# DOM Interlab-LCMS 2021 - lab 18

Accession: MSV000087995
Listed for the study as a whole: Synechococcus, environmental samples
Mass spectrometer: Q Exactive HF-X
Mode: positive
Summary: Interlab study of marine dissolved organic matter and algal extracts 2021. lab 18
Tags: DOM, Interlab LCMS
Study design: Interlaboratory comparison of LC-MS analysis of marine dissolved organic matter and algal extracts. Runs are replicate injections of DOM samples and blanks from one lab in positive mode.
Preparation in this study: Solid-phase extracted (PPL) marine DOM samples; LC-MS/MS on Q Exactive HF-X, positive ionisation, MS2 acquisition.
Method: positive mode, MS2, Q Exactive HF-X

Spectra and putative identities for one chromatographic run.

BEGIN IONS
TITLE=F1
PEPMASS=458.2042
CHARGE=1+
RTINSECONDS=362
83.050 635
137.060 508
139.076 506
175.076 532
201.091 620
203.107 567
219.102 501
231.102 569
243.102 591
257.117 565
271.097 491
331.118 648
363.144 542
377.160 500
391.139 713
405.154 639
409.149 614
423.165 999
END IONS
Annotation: Ion formula probably C21H32NO10+.
Possible structures for C21H28O10 [M+NH4]+ (probability): Picrodendrin A, COC(CO)=C1CC2(OC1=O)C1OC1C1(O)C3C(=O)OC(C(OC)C21C)C3(O)C(C)C 0.38; other 0.62
Peak formulas, by exact mass: 83.050: C5H7O+; 137.060: C8H9O2+; 139.076: C8H11O2+; 175.076: C11H11O2+; 201.091: C13H13O2+; 203.107: C13H15O2+; 219.102: C13H15O3+; 231.102: C14H15O3+; 243.102: C15H15O3+; 331.118: C18H19O6+; 363.144: C19H23O7+; 377.160: C20H25O7+; 391.139: C20H23O8+; 405.154: C21H25O8+; 409.149: C20H25O9+; 423.165: C21H27O9+

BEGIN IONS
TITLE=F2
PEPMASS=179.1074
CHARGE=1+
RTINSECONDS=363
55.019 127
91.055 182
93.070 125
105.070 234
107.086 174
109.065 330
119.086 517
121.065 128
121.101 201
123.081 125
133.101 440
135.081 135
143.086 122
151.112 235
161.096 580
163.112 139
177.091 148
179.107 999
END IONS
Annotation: Ion formula C11H15O2+; adduct and structure open.
Peak formulas, by exact mass: 55.019: C3H3O+; 91.055: C7H7+; 93.070: C7H9+; 105.070: C8H9+; 107.086: C8H11+; 109.065: C7H9O+; 119.086: C9H11+; 121.065: C8H9O+; 121.101: C9H13+; 123.081: C8H11O+; 133.101: C10H13+; 135.081: C9H11O+; 143.086: C11H11+; 151.112: C10H15O+; 161.096: C11H13O+; 179.107: C11H15O2+ (precursor)

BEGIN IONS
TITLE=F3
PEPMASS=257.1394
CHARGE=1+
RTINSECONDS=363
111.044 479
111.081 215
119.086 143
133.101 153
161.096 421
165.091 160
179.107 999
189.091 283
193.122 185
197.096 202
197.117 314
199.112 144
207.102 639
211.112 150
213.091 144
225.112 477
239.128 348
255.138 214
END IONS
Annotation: Ion formula C13H21O5+; adduct and structure open.
Peak formulas, by exact mass: 111.044: C6H7O2+; 111.081: C7H11O+; 119.086: C9H11+; 133.101: C10H13+; 161.096: C11H13O+; 165.091: C10H13O2+; 179.107: C11H15O2+; 189.091: C12H13O2+; 193.122: C12H17O2+; 197.117: C11H17O3+; 207.102: C12H15O3+; 225.112: C12H17O4+; 239.128: C13H19O4+

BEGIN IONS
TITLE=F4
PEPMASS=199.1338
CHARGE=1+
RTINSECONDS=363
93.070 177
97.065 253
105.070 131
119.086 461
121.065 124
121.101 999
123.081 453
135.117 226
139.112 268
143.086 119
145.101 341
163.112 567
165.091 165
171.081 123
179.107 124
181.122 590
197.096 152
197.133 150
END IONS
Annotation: Ion formula C11H19O3+; adduct and structure open.
Peak formulas, by exact mass: 93.070: C7H9+; 97.065: C6H9O+; 105.070: C8H9+; 119.086: C9H11+; 121.065: C8H9O+; 121.101: C9H13+; 123.081: C8H11O+; 135.117: C10H15+; 139.112: C9H15O+; 145.101: C11H13+; 163.112: C11H15O+; 165.091: C10H13O2+; 181.122: C11H17O2+

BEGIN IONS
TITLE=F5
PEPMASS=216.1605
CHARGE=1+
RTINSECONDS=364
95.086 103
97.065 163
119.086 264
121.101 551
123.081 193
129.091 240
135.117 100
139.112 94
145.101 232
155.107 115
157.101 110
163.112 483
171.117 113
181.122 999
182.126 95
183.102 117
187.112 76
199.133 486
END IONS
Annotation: Likely formula C11H18O3 ([M+NH4]+, ion C11H22NO3+).
Possible structures for C11H18O3 [M+NH4]+ (probability): 5-(6-oxoheptyl)oxolan-2-one, CC(=O)CCCCCC1CCC(=O)O1 0.30; undecane-2,5,10-trione, CC(=O)CCCCC(=O)CCC(C)=O 0.12; CC(=O)CCCCC1OC(=O)CC1C (in silico) 0.04; other 0.54
Peak formulas, by exact mass: 95.086: C7H11+; 97.065: C6H9O+; 119.086: C9H11+; 121.101: C9H13+; 123.081: C8H11O+; 129.091: C7H13O2+; 135.117: C10H15+; 139.112: C9H15O+; 145.101: C11H13+; 155.107: C9H15O2+; 163.112: C11H15O+; 181.122: C11H17O2+; 199.133: C11H19O3+

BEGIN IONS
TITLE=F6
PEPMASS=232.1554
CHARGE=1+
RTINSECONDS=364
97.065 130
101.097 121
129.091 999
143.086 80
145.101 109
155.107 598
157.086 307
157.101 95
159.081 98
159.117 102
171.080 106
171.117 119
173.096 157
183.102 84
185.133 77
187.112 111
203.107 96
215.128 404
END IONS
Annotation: Likely formula C11H18O4 ([M+NH4]+, ion C11H22NO4+).
Peak formulas, by exact mass: 97.065: C6H9O+; 101.097: C6H13O+; 129.091: C7H13O2+; 143.086: C11H11+; 155.107: C9H15O2+; 157.086: C8H13O3+; 183.102: C10H15O3+; 215.128: C11H19O4+

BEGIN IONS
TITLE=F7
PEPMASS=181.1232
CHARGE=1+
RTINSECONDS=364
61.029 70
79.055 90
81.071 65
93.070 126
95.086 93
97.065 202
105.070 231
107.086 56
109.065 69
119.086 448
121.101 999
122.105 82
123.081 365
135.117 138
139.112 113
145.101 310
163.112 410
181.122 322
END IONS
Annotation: Ion formula C11H17O2+; adduct and structure open. May be an in-source fragment.
Peak formulas, by exact mass: 61.029: C2H5O2+; 79.055: C6H7+; 81.071: C6H9+; 93.070: C7H9+; 95.086: C7H11+; 97.065: C6H9O+; 105.070: C8H9+; 107.086: C8H11+; 109.065: C7H9O+; 119.086: C9H11+; 121.101: C9H13+; 123.081: C8H11O+; 135.117: C10H15+; 139.112: C9H15O+; 145.101: C11H13+; 163.112: C11H15O+; 181.122: C11H17O2+ (precursor)

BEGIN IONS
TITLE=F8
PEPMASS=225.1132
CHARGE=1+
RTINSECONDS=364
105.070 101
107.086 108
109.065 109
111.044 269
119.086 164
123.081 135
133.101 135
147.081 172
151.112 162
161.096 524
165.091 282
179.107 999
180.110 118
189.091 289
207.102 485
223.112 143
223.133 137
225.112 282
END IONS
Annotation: Ion formula C12H17O4+; adduct and structure open. May be an in-source fragment of F3.
Peak formulas, by exact mass: 105.070: C8H9+; 107.086: C8H11+; 109.065: C7H9O+; 111.044: C6H7O2+; 119.086: C9H11+; 123.081: C8H11O+; 133.101: C10H13+; 147.081: C10H11O+; 151.112: C10H15O+; 161.096: C11H13O+; 165.091: C10H13O2+; 179.107: C11H15O2+; 189.091: C12H13O2+; 207.102: C12H15O3+; 225.112: C12H17O4+ (precursor)

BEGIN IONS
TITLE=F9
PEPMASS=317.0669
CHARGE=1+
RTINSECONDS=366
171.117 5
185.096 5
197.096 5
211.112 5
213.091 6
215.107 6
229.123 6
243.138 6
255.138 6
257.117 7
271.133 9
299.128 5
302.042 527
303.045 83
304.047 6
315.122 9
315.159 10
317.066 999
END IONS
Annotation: Ion formula C16H13O7+; adduct and structure open.
Peak formulas, by exact mass: 302.042: C15H10O7+•; 317.066: C16H13O7+ (precursor)

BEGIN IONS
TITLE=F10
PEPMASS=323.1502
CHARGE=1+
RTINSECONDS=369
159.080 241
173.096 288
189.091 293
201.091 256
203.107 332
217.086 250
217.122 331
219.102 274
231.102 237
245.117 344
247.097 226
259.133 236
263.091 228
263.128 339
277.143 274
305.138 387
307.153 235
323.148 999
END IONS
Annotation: Unknown.

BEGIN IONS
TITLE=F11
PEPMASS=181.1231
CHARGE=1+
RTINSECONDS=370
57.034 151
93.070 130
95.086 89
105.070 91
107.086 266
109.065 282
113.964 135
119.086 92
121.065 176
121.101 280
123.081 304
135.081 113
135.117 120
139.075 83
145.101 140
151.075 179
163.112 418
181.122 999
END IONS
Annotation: Ion formula C11H17O2+; adduct and structure open.
Peak formulas, by exact mass: 57.034: C3H5O+; 93.070: C7H9+; 95.086: C7H11+; 105.070: C8H9+; 107.086: C8H11+; 109.065: C7H9O+; 119.086: C9H11+; 121.065: C8H9O+; 121.101: C9H13+; 123.081: C8H11O+; 135.081: C9H11O+; 135.117: C10H15+; 139.075: C8H11O2+; 145.101: C11H13+; 151.075: C9H11O2+; 163.112: C11H15O+; 181.122: C11H17O2+ (precursor)

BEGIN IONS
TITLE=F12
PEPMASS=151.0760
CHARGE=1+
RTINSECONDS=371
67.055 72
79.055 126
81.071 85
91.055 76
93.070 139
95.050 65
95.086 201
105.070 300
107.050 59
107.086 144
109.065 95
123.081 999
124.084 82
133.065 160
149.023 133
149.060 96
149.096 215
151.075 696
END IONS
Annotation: Ion formula C9H11O2+; adduct and structure open. May be an in-source fragment of F11.
Peak formulas, by exact mass: 67.055: C5H7+; 79.055: C6H7+; 81.071: C6H9+; 91.055: C7H7+; 93.070: C7H9+; 95.050: C6H7O+; 95.086: C7H11+; 105.070: C8H9+; 107.050: C7H7O+; 107.086: C8H11+; 109.065: C7H9O+; 123.081: C8H11O+; 133.065: C9H9O+; 151.075: C9H11O2+ (precursor)

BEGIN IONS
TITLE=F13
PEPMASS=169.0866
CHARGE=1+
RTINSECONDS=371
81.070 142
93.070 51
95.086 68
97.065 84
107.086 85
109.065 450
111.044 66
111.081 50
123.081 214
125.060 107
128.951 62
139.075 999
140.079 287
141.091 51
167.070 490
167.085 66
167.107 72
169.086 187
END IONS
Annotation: Likely formula C9H12O3 ([M+H]+, ion C9H13O3+).
Peak formulas, by exact mass: 81.070: C6H9+; 93.070: C7H9+; 95.086: C7H11+; 97.065: C6H9O+; 107.086: C8H11+; 109.065: C7H9O+; 111.044: C6H7O2+; 111.081: C7H11O+; 123.081: C8H11O+; 125.060: C7H9O2+; 139.075: C8H11O2+; 141.091: C8H13O2+; 169.086: C9H13O3+ (precursor)

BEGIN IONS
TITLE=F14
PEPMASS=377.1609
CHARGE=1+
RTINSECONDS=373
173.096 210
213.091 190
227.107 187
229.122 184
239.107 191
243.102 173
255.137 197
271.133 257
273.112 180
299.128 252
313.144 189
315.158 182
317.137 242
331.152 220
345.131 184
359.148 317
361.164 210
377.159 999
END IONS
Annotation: Ion formula C20H25O7+; adduct and structure open.
Peak formulas, by exact mass: 173.096: C12H13O+; 213.091: C14H13O2+; 227.107: C15H15O2+; 229.122: C15H17O2+; 239.107: C16H15O2+; 243.102: C15H15O3+; 271.133: C17H19O3+; 273.112: C16H17O4+; 299.128: C18H19O4+; 313.144: C19H21O4+; 315.158: C19H23O4+; 359.148: C20H23O6+; 377.159: C20H25O7+ (precursor)

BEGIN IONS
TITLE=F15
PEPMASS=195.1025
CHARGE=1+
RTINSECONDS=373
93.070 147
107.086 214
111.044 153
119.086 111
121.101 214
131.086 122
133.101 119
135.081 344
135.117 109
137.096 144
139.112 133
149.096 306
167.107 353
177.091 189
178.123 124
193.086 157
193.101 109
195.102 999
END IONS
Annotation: Ion formula C11H15O3+; adduct and structure open.
Peak formulas, by exact mass: 93.070: C7H9+; 107.086: C8H11+; 111.044: C6H7O2+; 119.086: C9H11+; 121.101: C9H13+; 131.086: C10H11+; 133.101: C10H13+; 135.081: C9H11O+; 137.096: C9H13O+; 139.112: C9H15O+; 149.096: C10H13O+; 167.107: C10H15O2+; 177.091: C11H13O2+; 195.102: C11H15O3+ (precursor)

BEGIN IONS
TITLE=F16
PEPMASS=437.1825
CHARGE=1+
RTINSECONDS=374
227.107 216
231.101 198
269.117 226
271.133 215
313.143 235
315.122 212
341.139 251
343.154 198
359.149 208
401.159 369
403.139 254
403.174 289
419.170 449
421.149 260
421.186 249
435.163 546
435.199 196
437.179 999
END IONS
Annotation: Unknown.

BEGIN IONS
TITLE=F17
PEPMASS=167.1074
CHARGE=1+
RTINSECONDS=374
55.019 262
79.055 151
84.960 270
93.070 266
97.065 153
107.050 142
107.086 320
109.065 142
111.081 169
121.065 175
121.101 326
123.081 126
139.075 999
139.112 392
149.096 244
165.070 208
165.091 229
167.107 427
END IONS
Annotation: Ion formula C10H15O2+; adduct and structure open. May be an in-source fragment of F15.
Peak formulas, by exact mass: 55.019: C3H3O+; 79.055: C6H7+; 93.070: C7H9+; 97.065: C6H9O+; 107.050: C7H7O+; 107.086: C8H11+; 109.065: C7H9O+; 111.081: C7H11O+; 121.065: C8H9O+; 121.101: C9H13+; 123.081: C8H11O+; 139.075: C8H11O2+; 139.112: C9H15O+; 149.096: C10H13O+; 167.107: C10H15O2+ (precursor)

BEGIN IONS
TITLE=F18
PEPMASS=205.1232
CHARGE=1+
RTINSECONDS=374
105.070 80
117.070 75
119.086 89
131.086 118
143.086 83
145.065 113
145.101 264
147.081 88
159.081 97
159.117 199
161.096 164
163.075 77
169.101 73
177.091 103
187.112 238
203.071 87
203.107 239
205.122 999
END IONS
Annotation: Ion formula C13H17O2+; adduct and structure open.
Peak formulas, by exact mass: 105.070: C8H9+; 117.070: C9H9+; 119.086: C9H11+; 131.086: C10H11+; 143.086: C11H11+; 145.065: C10H9O+; 145.101: C11H13+; 147.081: C10H11O+; 159.081: C11H11O+; 159.117: C12H15+; 161.096: C11H13O+; 163.075: C10H11O2+; 169.101: C13H13+; 177.091: C11H13O2+; 187.112: C13H15O+; 205.122: C13H17O2+ (precursor)

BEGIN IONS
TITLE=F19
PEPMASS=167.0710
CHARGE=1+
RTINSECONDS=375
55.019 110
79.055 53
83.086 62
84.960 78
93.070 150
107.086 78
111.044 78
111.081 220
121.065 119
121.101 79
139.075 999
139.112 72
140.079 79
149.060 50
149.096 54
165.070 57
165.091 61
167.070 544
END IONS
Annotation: Ion formula C9H11O3+; adduct and structure open.
Peak formulas, by exact mass: 55.019: C3H3O+; 79.055: C6H7+; 83.086: C6H11+; 93.070: C7H9+; 111.044: C6H7O2+; 111.081: C7H11O+; 121.065: C8H9O+; 139.075: C8H11O2+; 149.060: C9H9O2+; 167.070: C9H11O3+ (precursor)

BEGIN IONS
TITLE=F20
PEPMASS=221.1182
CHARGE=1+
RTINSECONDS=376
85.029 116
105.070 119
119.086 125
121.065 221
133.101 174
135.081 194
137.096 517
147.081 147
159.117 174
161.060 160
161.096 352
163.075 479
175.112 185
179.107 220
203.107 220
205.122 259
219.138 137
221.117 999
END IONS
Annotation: Ion formula C13H17O3+; adduct and structure open.
Peak formulas, by exact mass: 85.029: C4H5O2+; 105.070: C8H9+; 119.086: C9H11+; 121.065: C8H9O+; 133.101: C10H13+; 135.081: C9H11O+; 137.096: C9H13O+; 147.081: C10H11O+; 159.117: C12H15+; 161.060: C10H9O2+; 161.096: C11H13O+; 163.075: C10H11O2+; 175.112: C12H15O+; 179.107: C11H15O2+; 203.107: C13H15O2+; 221.117: C13H17O3+ (precursor)

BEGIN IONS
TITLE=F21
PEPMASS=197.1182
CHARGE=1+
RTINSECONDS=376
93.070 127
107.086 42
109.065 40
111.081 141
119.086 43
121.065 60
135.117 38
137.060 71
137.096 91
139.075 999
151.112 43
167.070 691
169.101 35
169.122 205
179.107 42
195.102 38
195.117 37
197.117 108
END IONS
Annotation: Ion formula C11H17O3+; adduct and structure open.
Peak formulas, by exact mass: 93.070: C7H9+; 107.086: C8H11+; 109.065: C7H9O+; 111.081: C7H11O+; 119.086: C9H11+; 121.065: C8H9O+; 137.060: C8H9O2+; 137.096: C9H13O+; 139.075: C8H11O2+; 151.112: C10H15O+; 167.070: C9H11O3+; 169.122: C10H17O2+; 179.107: C11H15O2+; 197.117: C11H17O3+ (precursor)

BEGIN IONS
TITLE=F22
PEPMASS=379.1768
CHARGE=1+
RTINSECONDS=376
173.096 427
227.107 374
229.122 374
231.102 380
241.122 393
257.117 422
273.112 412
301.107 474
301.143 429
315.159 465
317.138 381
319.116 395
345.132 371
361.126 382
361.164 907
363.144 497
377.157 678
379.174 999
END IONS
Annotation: Likely formula C20H26O7 ([M+H]+, ion C20H27O7+).
Possible structures for C20H26O7 [M+H]+ (probability): Chaparrinone, CC1=CC(=O)C(O)C2(C)C1CC1OC(=O)CC3C(C)C(O)C4(O)OCC13C42 0.10; CC12CCC3C(=CC4OC(=O)C5(C)C4C34CCC5(O)OC4)C1(O)OCC2O 0.04; CC1COC23C4=CC(C(C)O)C2(C1)OC(=O)C3C1(O)OC(C)(CC1C)C4=O 0.03; other 0.83
Peak formulas, by exact mass: 173.096: C12H13O+; 227.107: C15H15O2+; 229.122: C15H17O2+; 231.102: C14H15O3+; 241.122: C16H17O2+; 257.117: C16H17O3+; 273.112: C16H17O4+; 301.107: C17H17O5+; 301.143: C18H21O4+; 315.159: C19H23O4+; 361.164: C20H25O6+; 363.144: C19H23O7+; 379.174: C20H27O7+ (precursor)

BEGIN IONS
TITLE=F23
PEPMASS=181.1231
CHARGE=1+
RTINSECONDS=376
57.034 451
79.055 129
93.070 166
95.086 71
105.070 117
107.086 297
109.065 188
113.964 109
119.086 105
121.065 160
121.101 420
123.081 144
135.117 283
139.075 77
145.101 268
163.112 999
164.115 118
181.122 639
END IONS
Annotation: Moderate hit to Dihydroactinidiolide, CC1(C)CCCC2(C)OC(=O)C=C12; C11H16O2 as [M+H]+. The formula is firmer than the structure.
Peak formulas, by exact mass: 79.055: C6H7+; 93.070: C7H9+; 95.086: C7H11+; 105.070: C8H9+; 107.086: C8H11+; 119.086: C9H11+; 121.065: C8H9O+; 121.101: C9H13+; 123.081: C8H11O+; 135.117: C10H15+; 139.075: C8H11O2+; 145.101: C11H13+; 163.112: C11H15O+; 181.122: C11H17O2+ (precursor)

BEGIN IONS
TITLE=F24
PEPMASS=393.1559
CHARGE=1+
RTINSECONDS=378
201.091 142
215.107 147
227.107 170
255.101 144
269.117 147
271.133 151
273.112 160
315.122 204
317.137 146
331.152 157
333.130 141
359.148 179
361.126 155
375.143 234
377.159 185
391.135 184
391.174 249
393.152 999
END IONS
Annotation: Unknown.

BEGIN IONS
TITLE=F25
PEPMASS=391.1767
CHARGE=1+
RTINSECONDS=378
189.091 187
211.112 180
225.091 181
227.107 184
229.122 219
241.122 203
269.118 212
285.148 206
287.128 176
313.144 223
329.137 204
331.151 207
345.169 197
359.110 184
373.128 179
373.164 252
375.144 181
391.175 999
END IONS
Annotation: Likely formula C21H26O7 ([M+H]+, ion C21H27O7+).
Possible structures for C21H26O7 [M+H]+ (probability): Salvinorin B, COC(=O)C1CC(O)C(=O)C2C1(C)CCC1C(=O)OC(c3ccoc3)CC12C 0.06; COC1=CC(O)C2CC3OC(=O)CC4C(C)=C(OC)C(=O)C(C2(C)C1=O)C34C 0.05; other 0.89
Peak formulas, by exact mass: 189.091: C12H13O2+; 211.112: C15H15O+; 225.091: C15H13O2+; 227.107: C15H15O2+; 229.122: C15H17O2+; 241.122: C16H17O2+; 269.118: C17H17O3+; 285.148: C18H21O3+; 287.128: C17H19O4+; 313.144: C19H21O4+; 373.164: C21H25O6+; 375.144: C20H23O7+; 391.175: C21H27O7+ (precursor)

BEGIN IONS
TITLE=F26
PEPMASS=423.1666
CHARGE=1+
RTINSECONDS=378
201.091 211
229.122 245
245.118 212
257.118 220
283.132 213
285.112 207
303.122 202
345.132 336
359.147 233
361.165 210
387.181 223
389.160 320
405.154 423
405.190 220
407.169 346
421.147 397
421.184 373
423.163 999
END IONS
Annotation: Not annotated.

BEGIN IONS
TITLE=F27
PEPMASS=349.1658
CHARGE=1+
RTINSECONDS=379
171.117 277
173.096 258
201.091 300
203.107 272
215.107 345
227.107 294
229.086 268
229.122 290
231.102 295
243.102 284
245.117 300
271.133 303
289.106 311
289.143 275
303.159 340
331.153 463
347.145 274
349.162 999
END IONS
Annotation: No confident match or formula.

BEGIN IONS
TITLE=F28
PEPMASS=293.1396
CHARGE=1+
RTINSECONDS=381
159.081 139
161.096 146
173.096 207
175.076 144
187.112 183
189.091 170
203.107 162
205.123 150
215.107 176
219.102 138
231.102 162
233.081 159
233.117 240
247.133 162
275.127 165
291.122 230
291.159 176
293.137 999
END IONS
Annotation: Not annotated.

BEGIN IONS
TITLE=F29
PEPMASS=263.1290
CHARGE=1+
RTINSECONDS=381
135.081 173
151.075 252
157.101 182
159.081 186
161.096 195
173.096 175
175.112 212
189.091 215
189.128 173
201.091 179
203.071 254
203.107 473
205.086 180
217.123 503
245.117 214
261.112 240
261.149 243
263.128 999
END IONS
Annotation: Ion formula C15H19O4+; adduct and structure open.
Peak formulas, by exact mass: 135.081: C9H11O+; 151.075: C9H11O2+; 157.101: C12H13+; 159.081: C11H11O+; 161.096: C11H13O+; 173.096: C12H13O+; 175.112: C12H15O+; 189.091: C12H13O2+; 189.128: C13H17O+; 201.091: C13H13O2+; 203.071: C12H11O3+; 203.107: C13H15O2+; 205.086: C12H13O3+; 217.123: C14H17O2+; 245.117: C15H17O3+; 263.128: C15H19O4+ (precursor)
